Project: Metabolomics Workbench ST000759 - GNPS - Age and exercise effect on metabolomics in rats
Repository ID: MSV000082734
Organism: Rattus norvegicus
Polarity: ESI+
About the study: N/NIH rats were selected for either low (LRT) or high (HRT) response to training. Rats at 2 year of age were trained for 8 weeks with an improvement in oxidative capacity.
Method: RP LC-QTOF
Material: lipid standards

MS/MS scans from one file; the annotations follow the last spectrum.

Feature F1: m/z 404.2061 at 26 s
- below 25%: 93.0712 [C7H9+], 129.0547 [C6H9O3+], 147.0651 [C6H11O4+], 267.1225 [C14H19O5+], 281.1009 [C14H17O6+], 369.1697 [C22H25O5+ (loss of H2O + NH3)]
- above 25% of base peak: 105.0709 [C8H9+], 121.0653 [C8H9O+], 387.1804 [C22H27O6+ (loss of NH3)], 404.2071 [C22H30NO6+ (precursor)]
Feature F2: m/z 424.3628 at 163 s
- below 25%: 88.1154, 89.0598, 133.0860, 149.0214, 177.1123, 325.2770 [C20H37O3+ (loss of C2H13NO3)], 407.2459
- above 25% of base peak: 239.1475 [C10H23O6+], 407.3329 [C22H47O6+ (loss of NH3)], 424.3595 [C22H50NO6+ (precursor)]
Feature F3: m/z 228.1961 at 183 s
- below 25%: 55.0567, 67.0557 [C5H7+], 81.0708 [C6H9+], 83.0871 [C6H11+], 109.1022 [C8H13+], 193.1592 [C13H21O+ (loss of H2O + NH3)], 211.1652
- above 25% of base peak: 95.0878, 175.1475 [C13H19+ (loss of 2 H2O + NH3)], 228.1956 [C13H26NO2+ (precursor)]
Feature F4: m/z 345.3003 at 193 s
- below 25%: 57.0723, 71.0876, 109.1014 [C8H13+], 181.0164, 253.2526 [C17H33O+ (loss of C3H8O3)], 262.9810, 271.2607 [C17H35O2+ (loss of C3H6O2)], 328.0792
- above 25% of base peak: 327.2893 [C20H39O3+ (loss of H2O)], 345.3012 [C20H41O4+ (precursor)]
Feature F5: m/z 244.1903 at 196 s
- below 25%: 55.0565, 81.0714 [C6H9+], 95.0850 [C7H11+], 149.1352, 198.1856 [C12H24NO+ (loss of CH2O2)], 226.1777 [C13H24NO2+ (loss of H2O)]
- above 25% of base peak: 163.1500 [C12H19+ (loss of CH7NO3)], 181.1581 [C12H21O+ (loss of CH5NO2)], 227.1637 [C13H23O3+ (loss of NH3)], 244.1891 [C13H26NO3+ (precursor)]
Feature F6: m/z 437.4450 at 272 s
- below 25%: 55.0583, 83.0871 [C6H11+], 88.1134 [C5H14N+], 149.0230, 150.0268, 377.2906, 391.2858, 392.2900
- above 25% of base peak: 100.1133 [C6H14N+], 437.4456 [C28H57N2O+ (precursor)]
Feature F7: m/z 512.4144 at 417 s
- below 25%: 89.0607 [C4H9O2+], 133.0870 [C6H13O3+], 177.1124 [C8H17O4+], 221.1371, 283.1706, 309.1888, 495.3914 [C26H55O8+ (loss of NH3)], 510.8160
- above 25% of base peak: 327.2012 [C14H31O8+], 512.4167 [C26H58NO8+ (precursor)]
Feature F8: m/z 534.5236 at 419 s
- below 25%: 252.2699 [C17H34N+], 282.2795 [C18H36NO+], 504.5127, 516.5150 [C35H66NO+ (loss of H2O)]
- above 25% of base peak: 264.2683 [C18H34N+], 534.5246 [C35H68NO2+ (precursor)]
Feature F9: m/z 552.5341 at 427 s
- below 25%: 252.2694 [C17H34N+], 270.2796 [C17H36NO+], 504.5149 [C34H66NO+ (loss of CH4O2)], 532.8235
- above 25% of base peak: 264.2685 [C18H34N+], 282.2801 [C18H36NO+], 516.5147 [C35H66NO+ (loss of 2 H2O)], 534.5237 [C35H68NO2+ (loss of H2O)], 552.5350 [C35H70NO3+ (precursor)]
Feature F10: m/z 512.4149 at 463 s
- below 25%: 88.1137, 89.0601 [C4H9O2+], 133.0858 [C6H13O3+], 177.1118 [C8H17O4+], 221.1344, 283.1744, 495.3931 [C26H55O8+ (loss of NH3)], 495.4802
- above 25% of base peak: 327.1999 [C14H31O8+], 512.4169 [C26H58NO8+ (precursor)]
Feature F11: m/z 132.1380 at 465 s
- below 25%: 58.0679, 72.0817, 74.0606, 90.0919 [C4H12NO+ (loss of C3H6)], 100.1139 [C6H14N+ (loss of CH4O)], 114.1268 [C7H16N+ (loss of H2O)], 115.0875, 115.1347
- above 25% of base peak: 86.0975 [C5H12N+ (loss of C2H6O)], 132.1389 [C7H18NO+ (precursor)]
Feature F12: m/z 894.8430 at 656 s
- below 25%: 577.3825, 579.5374 [C37H71O4+], 607.5695 [C39H75O4+], 817.6357, 829.6661, 847.6689, 859.7047, 859.7305, 877.7281
- above 25% of base peak: 894.8471 [C56H112NO6+ (precursor)]

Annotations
F1 (404.2061): Ion C22H30NO6+, likely [M+NH4]+ of C22H26O6; structure open.
Ranked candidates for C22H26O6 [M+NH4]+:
Cc1ccc(C2OC3COC(c4ccc(C)cc4)OC3C(C(O)CO)O2)cc1 47%
Cc1cccc(C2OC3COC(c4cccc(C)c4)OC3C(C(O)CO)O2)c1 6%
Cc1ccccc1C1OC2COC(c3ccccc3C)OC2C(C(O)CO)O1 5%
Cc1ccc(C2OCC(C3OC(c4ccc(C)cc4)OC3C(O)CO)O2)cc1 4%
something else 38%
F2 (424.3628): Laureth-5, CCCCCCCCCCCCOCCOCCOCCOCCOCCO or a close isomer (C22H46O6, [M+NH4]+). Class: Organooxygen compounds.
Ranked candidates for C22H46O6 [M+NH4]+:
Laureth-5, CCCCCCCCCCCCOCCOCCOCCOCCOCCO 38%
CCCCCCCCCCC(C)OCCOCCOCCOCCOCCO 4%
something else 58%
F3 (228.1961): Composition C13H26NO2+; not identified further. Class: Fatty Acyls.
F4 (345.3003): Composition C20H41O4+; not identified further. This ion alone may not settle the call. Estimated probability 0.96.
F5 (244.1903): Composition C13H26NO3+; not identified further.
Ranked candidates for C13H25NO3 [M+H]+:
13-amino-13-oxotridecanoic acid, NC(=O)CCCCCCCCCCCC(=O)O (in silico) 11%
something else 89%
F6 (437.4450): Ion C28H57N2O+, likely [M+H]+ of C28H56N2O; structure open. Estimated probability 0.96.
F7 (512.4144): Ion C26H58NO8+, likely [M+NH4]+ of C26H54O8; structure open. Class: Organooxygen compounds. Estimated probability 0.97.
Ranked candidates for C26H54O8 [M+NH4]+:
Dodecylheptaglycol, CCCCCCCCCCCCOCCOCCOCCOCCOCCOCCOCCO 14%
CCCCCCCCCCC(C)OCCOCCOCCOCCOCCOCCOCCO (in silico) 7%
CCCCCCCC(CCCC)OCCOCCOCCOCCOCCOCCOCCO 6%
something else 73%
F8 (534.5236): Composition C35H68NO2+; not identified further. Class: Sphingolipids.
F9 (552.5341): Lipid: Cer 18:1;O2/17:0 (C35H69NO3, [M+H]+). Double-bond positions are not determined.
F10 (512.4149): Ion C26H58NO8+, likely [M+NH4]+ of C26H54O8; structure open. Class: Organooxygen compounds.
Ranked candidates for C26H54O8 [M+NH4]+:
Dodecylheptaglycol, CCCCCCCCCCCCOCCOCCOCCOCCOCCOCCOCCO 14%
CCCCCCCCCCC(C)OCCOCCOCCOCCOCCOCCOCCO (in silico) 7%
CCCCCCCC(CCCC)OCCOCCOCCOCCOCCOCCOCCO 6%
something else 73%
F11 (132.1380): Ion C7H18NO+, likely [M+H]+ of C7H17NO; structure open. Class: Organonitrogen compounds. Estimated probability 0.92.
F12 (894.8430): triacylglycerol; TG 53:0; C56H108O6; [M+NH4]+. Sum composition; the individual chains are not resolved.
